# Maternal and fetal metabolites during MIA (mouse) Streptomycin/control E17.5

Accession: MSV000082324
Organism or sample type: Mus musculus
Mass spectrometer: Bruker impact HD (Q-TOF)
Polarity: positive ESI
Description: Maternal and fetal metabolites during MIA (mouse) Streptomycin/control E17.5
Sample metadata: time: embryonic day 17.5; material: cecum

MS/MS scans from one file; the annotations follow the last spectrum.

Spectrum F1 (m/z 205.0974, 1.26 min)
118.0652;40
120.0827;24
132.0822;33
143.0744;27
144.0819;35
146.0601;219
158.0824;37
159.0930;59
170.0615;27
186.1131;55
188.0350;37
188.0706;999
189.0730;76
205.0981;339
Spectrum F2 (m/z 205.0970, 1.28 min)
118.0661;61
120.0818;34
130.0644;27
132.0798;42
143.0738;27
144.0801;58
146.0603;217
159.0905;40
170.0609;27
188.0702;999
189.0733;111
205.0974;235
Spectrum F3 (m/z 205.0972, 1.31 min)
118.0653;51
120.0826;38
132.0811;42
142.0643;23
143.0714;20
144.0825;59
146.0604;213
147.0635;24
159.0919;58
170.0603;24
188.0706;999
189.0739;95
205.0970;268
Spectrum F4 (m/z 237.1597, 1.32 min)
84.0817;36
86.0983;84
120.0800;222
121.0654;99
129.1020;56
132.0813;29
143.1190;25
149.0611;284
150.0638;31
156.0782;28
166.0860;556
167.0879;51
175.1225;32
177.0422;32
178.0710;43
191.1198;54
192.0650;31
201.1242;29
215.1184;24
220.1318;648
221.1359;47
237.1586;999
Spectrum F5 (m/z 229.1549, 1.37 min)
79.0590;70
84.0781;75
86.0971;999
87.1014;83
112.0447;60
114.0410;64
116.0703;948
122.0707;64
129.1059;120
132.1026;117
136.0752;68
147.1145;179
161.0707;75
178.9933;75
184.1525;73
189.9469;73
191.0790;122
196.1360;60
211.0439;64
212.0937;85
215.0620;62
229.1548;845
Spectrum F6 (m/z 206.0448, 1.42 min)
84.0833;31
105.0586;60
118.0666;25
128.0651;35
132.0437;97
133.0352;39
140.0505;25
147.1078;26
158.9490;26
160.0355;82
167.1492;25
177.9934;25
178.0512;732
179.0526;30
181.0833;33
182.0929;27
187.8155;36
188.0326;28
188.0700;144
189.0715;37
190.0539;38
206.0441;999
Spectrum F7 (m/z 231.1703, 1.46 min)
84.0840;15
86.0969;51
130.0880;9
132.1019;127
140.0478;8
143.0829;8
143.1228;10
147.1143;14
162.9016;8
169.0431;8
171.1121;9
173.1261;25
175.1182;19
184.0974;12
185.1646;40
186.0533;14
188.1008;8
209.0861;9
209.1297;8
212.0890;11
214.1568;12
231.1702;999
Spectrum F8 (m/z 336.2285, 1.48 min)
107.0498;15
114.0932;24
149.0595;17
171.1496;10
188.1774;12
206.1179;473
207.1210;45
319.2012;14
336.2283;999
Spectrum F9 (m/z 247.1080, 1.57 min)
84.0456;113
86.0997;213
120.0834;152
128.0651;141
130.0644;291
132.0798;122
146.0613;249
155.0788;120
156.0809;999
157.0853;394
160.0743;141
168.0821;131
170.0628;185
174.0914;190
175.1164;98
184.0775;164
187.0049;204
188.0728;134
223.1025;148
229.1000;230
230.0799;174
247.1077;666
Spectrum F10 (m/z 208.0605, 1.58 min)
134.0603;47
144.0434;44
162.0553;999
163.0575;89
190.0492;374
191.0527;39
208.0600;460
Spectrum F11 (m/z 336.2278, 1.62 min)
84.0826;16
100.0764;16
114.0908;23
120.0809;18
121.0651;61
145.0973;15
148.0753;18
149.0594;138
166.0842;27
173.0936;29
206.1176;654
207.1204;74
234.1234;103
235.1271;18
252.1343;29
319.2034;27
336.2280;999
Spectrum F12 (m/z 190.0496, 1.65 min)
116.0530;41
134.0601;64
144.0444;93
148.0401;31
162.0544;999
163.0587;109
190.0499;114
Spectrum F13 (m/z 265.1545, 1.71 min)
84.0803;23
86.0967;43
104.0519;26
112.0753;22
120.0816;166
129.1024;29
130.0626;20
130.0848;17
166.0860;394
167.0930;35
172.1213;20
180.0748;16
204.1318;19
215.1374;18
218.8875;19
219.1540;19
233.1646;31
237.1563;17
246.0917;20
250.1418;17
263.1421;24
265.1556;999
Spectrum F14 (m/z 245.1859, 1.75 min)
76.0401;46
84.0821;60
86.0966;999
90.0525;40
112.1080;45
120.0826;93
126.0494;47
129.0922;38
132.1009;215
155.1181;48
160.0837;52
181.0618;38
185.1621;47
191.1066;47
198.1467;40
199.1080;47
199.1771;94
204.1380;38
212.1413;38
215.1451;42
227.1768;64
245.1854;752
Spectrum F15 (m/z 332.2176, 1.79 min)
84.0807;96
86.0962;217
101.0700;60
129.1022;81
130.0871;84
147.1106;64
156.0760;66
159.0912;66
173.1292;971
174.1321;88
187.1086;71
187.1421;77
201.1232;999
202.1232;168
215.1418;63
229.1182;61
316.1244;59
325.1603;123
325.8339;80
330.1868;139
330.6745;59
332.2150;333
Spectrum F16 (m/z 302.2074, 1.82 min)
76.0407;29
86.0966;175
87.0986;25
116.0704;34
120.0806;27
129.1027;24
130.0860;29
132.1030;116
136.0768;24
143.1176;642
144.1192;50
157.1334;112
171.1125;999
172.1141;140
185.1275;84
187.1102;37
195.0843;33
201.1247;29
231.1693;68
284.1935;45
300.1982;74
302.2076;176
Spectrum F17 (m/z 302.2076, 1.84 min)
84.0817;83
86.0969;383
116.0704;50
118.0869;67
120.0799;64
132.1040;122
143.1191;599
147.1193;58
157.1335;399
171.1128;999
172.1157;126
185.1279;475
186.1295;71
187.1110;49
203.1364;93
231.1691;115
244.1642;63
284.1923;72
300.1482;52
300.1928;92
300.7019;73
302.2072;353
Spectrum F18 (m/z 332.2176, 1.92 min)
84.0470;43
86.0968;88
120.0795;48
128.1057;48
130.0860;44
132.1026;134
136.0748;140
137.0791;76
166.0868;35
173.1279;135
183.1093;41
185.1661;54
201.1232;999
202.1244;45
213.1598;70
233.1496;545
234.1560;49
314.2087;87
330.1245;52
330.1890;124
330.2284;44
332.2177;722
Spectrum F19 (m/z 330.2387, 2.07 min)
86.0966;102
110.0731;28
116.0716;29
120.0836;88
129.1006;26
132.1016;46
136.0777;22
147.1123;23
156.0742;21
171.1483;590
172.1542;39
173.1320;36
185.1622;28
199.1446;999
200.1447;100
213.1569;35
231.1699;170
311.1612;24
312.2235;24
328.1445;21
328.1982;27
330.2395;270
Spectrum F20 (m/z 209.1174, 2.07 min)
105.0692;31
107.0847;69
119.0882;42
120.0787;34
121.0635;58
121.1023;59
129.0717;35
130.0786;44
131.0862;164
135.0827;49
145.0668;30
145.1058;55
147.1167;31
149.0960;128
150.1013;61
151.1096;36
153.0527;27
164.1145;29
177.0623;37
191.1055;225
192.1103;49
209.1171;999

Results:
F1 (205.0974): Level 2: Tryptophan | C11H12N2O2 | [M+H]+ | NC(Cc1c[nH]c2ccccc12)C(=O)O The isomer O=C(O)CNCc1c[nH]c2ccccc12 fits about as well.
Peak formulas, by exact mass: m/z 205.0981 C11H13N2O2+ (precursor); m/z 188.0706 C11H10NO2+ (NH3 lost); m/z 170.0615 C11H8NO+ (H2O + NH3 lost); m/z 159.0930 C10H11N2+ (CH2O2 lost); m/z 146.0601 C9H8NO+ (C2H5NO lost); m/z 144.0819 C10H10N+ (CH3NO2 lost); m/z 118.0652 C8H8N+ (C3H5NO2 lost)
F2 (205.0970): Tryptophan, C11H12N2O2, [M+H]+, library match (level 2). SMILES [nH]1cc(CC(N)C(=O)O)c2ccccc12 Ambiguous: O=C(O)CNCc1c[nH]c2ccccc12 fits too.
Peak formulas, by exact mass: m/z 205.0974 C11H13N2O2+ (precursor); m/z 188.0702 C11H10NO2+ (NH3 lost); m/z 170.0609 C11H8NO+ (H2O + NH3 lost); m/z 159.0905 C10H11N2+ (CH2O2 lost); m/z 146.0603 C9H8NO+ (C2H5NO lost); m/z 144.0801 C10H10N+ (CH3NO2 lost); m/z 132.0798 C9H10N+ (C2H3NO2 lost); m/z 118.0661 C8H8N+ (C3H5NO2 lost)
F3 (205.0972): Neutral formula C11H12N2O2 ([M+H]+); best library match Tryptophan, SMILES NC(Cc1c[nH]c2ccccc12)C(=O)O. Could also be O=C(O)CNCc1c[nH]c2ccccc12.
Peak formulas, by exact mass: m/z 205.0970 C11H13N2O2+ (precursor); m/z 188.0706 C11H10NO2+ (NH3 lost); m/z 170.0603 C11H8NO+ (H2O + NH3 lost); m/z 159.0919 C10H11N2+ (CH2O2 lost); m/z 146.0604 C9H8NO+ (C2H5NO lost); m/z 132.0811 C9H10N+ (C2H3NO2 lost); m/z 118.0653 C8H8N+ (C3H5NO2 lost)
F4 (237.1597): C13H21N2O2+; most likely C13H20N2O2 as [M+H]+. No structure assigned. Confidence 0.84.
Chance of each structure for C13H20N2O2 [M+H]+: N-(4-aminobutyl)-3-(2-hydroxyphenyl)propanamide, NCCCCNC(=O)CCc1ccccc1O 0.31; N-(4-aminobutyl)-3-(4-hydroxyphenyl)propanimidic acid, NCCCCNC(=O)CCc1ccc(O)cc1 0.09; not listed 0.60
Peak formulas, by exact mass: m/z 237.1586 C13H21N2O2+ (precursor); m/z 220.1318 C13H18NO2+ (NH3 lost); m/z 175.1225 C11H15N2+ (C2H6O2 lost); m/z 166.0860 C9H12NO2+ (C4H9N lost); m/z 149.0611 C9H9O2+ (C4H12N2 lost); m/z 132.0813 C9H10N+ (C4H11NO2 lost); m/z 129.1020 C6H13N2O+ (C7H8O lost); m/z 121.0654 C8H9O+ (C5H12N2O lost); m/z 120.0800 C8H10N+ (C5H11NO2 lost); m/z 84.0817 C5H10N+ (C8H11NO2 lost)
F5 (229.1549): C11H21N2O3+; most likely C11H20N2O3 as [M+H]+. No structure assigned. Confidence 0.92.
Peak formulas, by exact mass: m/z 229.1548 C11H21N2O3+ (precursor); m/z 136.0752 C8H10NO+ (C3H11NO2 lost); m/z 132.1026 C6H14NO2+ (C5H7NO lost); m/z 116.0703 C5H10NO2+ (C6H11NO lost); m/z 86.0971 C5H12N+ (C6H9NO3 lost)
F6 (206.0448): C10H8NO4+; most likely C10H7NO4 as [M+H]+. No structure assigned.
Chance of each structure for C10H7NO4 [M+H]+: xanthurenic acid, O=C(O)c1cc(O)c2cccc(O)c2n1 0.25; 6-hydroxykynurenic acid, O=C(O)c1cc(=O)c2cc(O)ccc2[nH]1 0.05; not listed 0.70
Peak formulas, by exact mass: m/z 206.0441 C10H8NO4+ (precursor); m/z 178.0512 C9H8NO3+ (CO lost); m/z 132.0437 C8H6NO+ (C2H2O3 lost)
F7 (231.1703): C11H23N2O3+; most likely C11H22N2O3 as [M+H]+. No structure assigned.
Peak formulas, by exact mass: m/z 231.1702 C11H23N2O3+ (precursor); m/z 185.1646 C10H21N2O+ (CH2O2 lost); m/z 171.1121 C8H15N2O2+ (C3H8O lost); m/z 132.1019 C6H14NO2+ (C5H9NO lost); m/z 86.0969 C5H12N+ (C6H11NO3 lost)
F8 (336.2285): C18H30N3O3+; most likely C18H29N3O3 as [M+H]+. No structure assigned. Confidence 0.99.
Chance of each structure for C18H29N3O3 [M+H]+: CC(=O)NCCCCNCCCNC(=O)CCc1ccc(O)cc1 (in silico) 0.22; not listed 0.78
Peak formulas, by exact mass: m/z 336.2283 C18H30N3O3+ (precursor); m/z 206.1179 C12H16NO2+ (C6H14N2O lost)
F9 (247.1080): Composition C13H15N2O3+; not identified further. Confidence 0.99.
Peak formulas, by exact mass: m/z 247.1077 C13H15N2O3+ (precursor); m/z 230.0799 C13H12NO3+ (NH3 lost); m/z 174.0914 C11H12NO+ (C2H3NO2 lost); m/z 168.0821 C12H10N+ (CH5NO3 lost); m/z 156.0809 C11H10N+ (C2H5NO3 lost); m/z 146.0613 C9H8NO+ (C4H7NO2 lost); m/z 132.0798 C9H10N+ (C4H5NO3 lost); m/z 130.0644 C9H8N+ (C4H7NO3 lost); m/z 84.0456 C4H6NO+ (C9H9NO2 lost)
F10 (208.0605): C10H10NO4+; most likely C10H9NO4 as [M+H]+. No structure assigned. Confidence 0.98.
Chance of each structure for C10H9NO4 [M+H]+: 2-(6-hydroxy-2-oxo-1,3-dihydroindol-3-yl)acetic acid, O=C(O)CC1C(=O)Nc2cc(O)ccc21 0.08; 2-(7-hydroxy-2-oxo-1,3-dihydroindol-3-yl)acetic acid, O=C(O)CC1C(=O)Nc2c(O)cccc21 0.07; 2-(5-hydroxy-2-oxo-1,3-dihydroindol-3-yl)acetic acid, O=C(O)CC1C(=O)Nc2ccc(O)cc21 (in silico) 0.05; not listed 0.80
Peak formulas, by exact mass: m/z 208.0600 C10H10NO4+ (precursor); m/z 190.0492 C10H8NO3+ (H2O lost); m/z 162.0553 C9H8NO2+ (CH2O2 lost); m/z 144.0434 C9H6NO+ (CH2O2 + H2O lost); m/z 134.0603 C8H8NO+ (C2H2O3 lost)
F11 (336.2278): C18H30N3O3+; most likely C18H29N3O3 as [M+H]+. No structure assigned. Confidence 0.93.
Chance of each structure for C18H29N3O3 [M+H]+: CC(=O)NCCCCNCCCNC(=O)CCc1ccc(O)cc1 (in silico) 0.22; not listed 0.78
Peak formulas, by exact mass: m/z 336.2280 C18H30N3O3+ (precursor); m/z 319.2034 C18H27N2O3+ (NH3 lost); m/z 252.1343 C12H18N3O3+ (C6H12 lost); m/z 234.1234 C12H16N3O2+ (C6H14O lost); m/z 206.1176 C12H16NO2+ (C6H14N2O lost); m/z 149.0594 C9H9O2+ (C9H21N3O lost); m/z 121.0651 C8H9O+
F12 (190.0496): Composition C10H8NO3+; not identified further. Co-elutes with F10, which gives this ion as a fragment: possibly formed in the source.
Peak formulas, by exact mass: m/z 190.0499 C10H8NO3+ (precursor); m/z 162.0544 C9H8NO2+ (CO lost); m/z 144.0444 C9H6NO+ (CH2O2 lost); m/z 134.0601 C8H8NO+ (C2O2 lost)
F13 (265.1545): C14H21N2O3+; most likely C14H20N2O3 as [M+H]+. No structure assigned.
Chance of each structure for C14H20N2O3 [M+H]+: Valylphenylalanine, CC(C)C(N)C(=O)NC(Cc1ccccc1)C(=O)O 0.30; not listed 0.70
Peak formulas, by exact mass: m/z 265.1556 C14H21N2O3+ (precursor); m/z 215.1374 C10H19N2O3+ (C4H2 lost); m/z 166.0860 C9H12NO2+ (C5H9NO lost); m/z 129.1024 C6H13N2O+ (C8H8O2 lost); m/z 120.0816 C8H10N+ (C6H11NO3 lost); m/z 112.0753 C6H10NO+ (C8H11NO2 lost); m/z 86.0967 C5H12N+ (C9H9NO3 lost); m/z 84.0803 C5H10N+ (C9H11NO3 lost)
F14 (245.1859): C12H25N2O3+; most likely C12H24N2O3 as [M+H]+. No structure assigned.
Chance of each structure for C12H24N2O3 [M+H]+: Leucylleucine, CC(C)CC(N)C(=O)NC(CC(C)C)C(=O)O 0.07; H-Leu-Ile-OH, CCC(C)C(NC(=O)C(N)CC(C)C)C(=O)O 0.05; not listed 0.88
Peak formulas, by exact mass: m/z 245.1854 C12H25N2O3+ (precursor); m/z 227.1768 C12H23N2O2+ (H2O lost); m/z 155.1181 C8H15N2O+ (C4H10O2 lost); m/z 132.1009 C6H14NO2+ (C6H11NO lost); m/z 86.0966 C5H12N+ (C7H13NO3 lost); m/z 84.0821 C5H10N+ (C7H15NO3 lost); m/z 76.0401 C2H6NO2+ (C10H19NO lost)
F15 (332.2176): C15H30N3O5+; most likely C15H29N3O5 as [M+H]+. No structure assigned.
Chance of each structure for C15H29N3O5 [M+H]+: Ser-Leu-Leu, CC(C)CC(NC(=O)C(CC(C)C)NC(=O)C(N)CO)C(=O)O 0.23; Ser-Leu-Ile, CCC(C)C(NC(=O)C(CC(C)C)NC(=O)C(N)CO)C(=O)O 0.09; Ser-Ile-Leu, CCC(C)C(NC(=O)C(N)CO)C(=O)NC(CC(C)C)C(=O)O 0.07; Ser-Ile-Ile, CCC(C)C(NC(=O)C(NC(=O)C(N)CO)C(C)CC)C(=O)O 0.05; not listed 0.56
Peak formulas, by exact mass: m/z 332.2150 C15H30N3O5+ (precursor); m/z 229.1182 C10H17N2O4+ (C5H13NO lost); m/z 202.1232 C13H16NO+ (C2H14N2O4 lost); m/z 201.1232 C9H17N2O3+ (C6H13NO2 lost); m/z 187.1086 C8H15N2O3+ (C7H15NO2 lost); m/z 173.1292 C8H17N2O2+ (C7H13NO3 lost); m/z 159.0912 C10H11N2+ (C5H19NO5 lost); m/z 156.0760 C6H10N3O2+ (C9H20O3 lost); m/z 130.0871 C6H12NO2+; m/z 129.1022 C6H13N2O+; m/z 101.0700 C4H9N2O+; m/z 86.0962 C5H12N+; m/z 84.0807 C5H10N+
F16 (302.2074): C14H28N3O4+; most likely C14H27N3O4 as [M+H]+. No structure assigned.
Chance of each structure for C14H27N3O4 [M+H]+: Gly-Leu-Ile, CCC(C)C(NC(=O)C(CC(C)C)NC(=O)CN)C(=O)O 0.07; Gly-Leu-Leu, CC(C)CC(NC(=O)C(CC(C)C)NC(=O)CN)C(=O)O 0.05; CC(C)CC(N)C(=O)NCC(=O)NC(CC(C)C)C(=O)O 0.04; Gly-Ile-Leu, CCC(C)C(NC(=O)CN)C(=O)NC(CC(C)C)C(=O)O 0.04; Gly-Ile-Ile, CCC(C)C(NC(=O)C(NC(=O)CN)C(C)CC)C(=O)O 0.04; not listed 0.76
Peak formulas, by exact mass: m/z 302.2076 C14H28N3O4+ (precursor); m/z 231.1693 C11H23N2O3+ (C3H5NO lost); m/z 185.1275 C9H17N2O2+ (C5H11NO2 lost); m/z 171.1125 C8H15N2O2+ (C6H13NO2 lost); m/z 157.1334 C8H17N2O+ (C6H11NO3 lost); m/z 143.1176 C7H15N2O+ (C7H13NO3 lost); m/z 132.1030 C6H14NO2+ (C8H14N2O2 lost); m/z 86.0966 C5H12N+
F17 (302.2076): C14H28N3O4+; most likely C14H27N3O4 as [M+H]+. No structure assigned.
Chance of each structure for C14H27N3O4 [M+H]+: Ala-Leu-Val, CC(C)CC(NC(=O)C(C)N)C(=O)NC(C(=O)O)C(C)C 0.17; Ala-Ile-Val, CCC(C)C(NC(=O)C(C)N)C(=O)NC(C(=O)O)C(C)C 0.09; Ala-Val-Leu, CC(C)CC(NC(=O)C(NC(=O)C(C)N)C(C)C)C(=O)O 0.03; not listed 0.71
Peak formulas, by exact mass: m/z 302.2072 C14H28N3O4+ (precursor); m/z 244.1642 C11H22N3O3+ (C3H6O lost); m/z 231.1691 C11H23N2O3+ (C3H5NO lost); m/z 187.1110 C13H15O+ (CH13N3O3 lost); m/z 185.1279 C9H17N2O2+ (C5H11NO2 lost); m/z 171.1128 C8H15N2O2+ (C6H13NO2 lost); m/z 157.1335 C8H17N2O+ (C6H11NO3 lost); m/z 143.1191 C7H15N2O+ (C7H13NO3 lost); m/z 120.0799 C8H10N+ (C6H18N2O4 lost); m/z 118.0869 C5H12NO2+ (C9H16N2O2 lost); m/z 116.0704 C5H10NO2+ (C9H18N2O2 lost); m/z 86.0969 C5H12N+; m/z 84.0817 C5H10N+
F18 (332.2176): C15H30N3O5+; most likely C15H29N3O5 as [M+H]+. No structure assigned.
Peak formulas, by exact mass: m/z 332.2177 C15H30N3O5+ (precursor); m/z 314.2087 C15H28N3O4+ (H2O lost); m/z 233.1496 C10H21N2O4+ (C5H9NO lost); m/z 213.1598 C11H21N2O2+ (C4H9NO3 lost); m/z 201.1232 C9H17N2O3+ (C6H13NO2 lost); m/z 185.1661 C10H21N2O+ (C5H9NO4 lost); m/z 173.1279 C8H17N2O2+ (C7H13NO3 lost); m/z 136.0748 C8H10NO+ (C7H20N2O4 lost); m/z 132.1026 C6H14NO2+; m/z 130.0860 C6H12NO2+; m/z 120.0795 C8H10N+; m/z 86.0968 C5H12N+
F19 (330.2387): C16H32N3O4+; most likely C16H31N3O4 as [M+H]+. No structure assigned. Confidence 0.98.
Chance of each structure for C16H31N3O4 [M+H]+: Val-Val-Ile, CCC(C)C(NC(=O)C(NC(=O)C(N)C(C)C)C(C)C)C(=O)O 0.16; Val-Val-Leu, CC(C)CC(NC(=O)C(NC(=O)C(N)C(C)C)C(C)C)C(=O)O 0.12; not listed 0.72
Peak formulas, by exact mass: m/z 330.2395 C16H32N3O4+ (precursor); m/z 231.1699 C11H23N2O3+ (C5H9NO lost); m/z 200.1447 C14H18N+ (C2H14N2O4 lost); m/z 199.1446 C10H19N2O2+ (C6H13NO2 lost); m/z 171.1483 C9H19N2O+ (C7H13NO3 lost); m/z 132.1016 C6H14NO2+ (C10H18N2O2 lost); m/z 86.0966 C5H12N+
F20 (209.1174): Composition C12H17O3+; not identified further.
Chance of each structure for C12H16O3 [M+H]+: Oudenone, CCCC1CCC(=C2C(=O)CCC2=O)O1 0.10; COC1=C2CCCC(=O)C2(C)CCC1=O 0.05; not listed 0.85
Peak formulas, by exact mass: m/z 209.1171 C12H17O3+ (precursor); m/z 191.1055 C12H15O2+ (H2O lost); m/z 149.0960 C10H13O+ (C2H4O2 lost); m/z 147.1167 C11H15+ (CH2O3 lost); m/z 131.0862 C10H11+ (C2H6O3 lost); m/z 121.1023 C9H13+ (C3H4O3 lost); m/z 107.0847 C8H11+ (C4H6O3 lost); m/z 105.0692 C8H9+ (C4H8O3 lost)
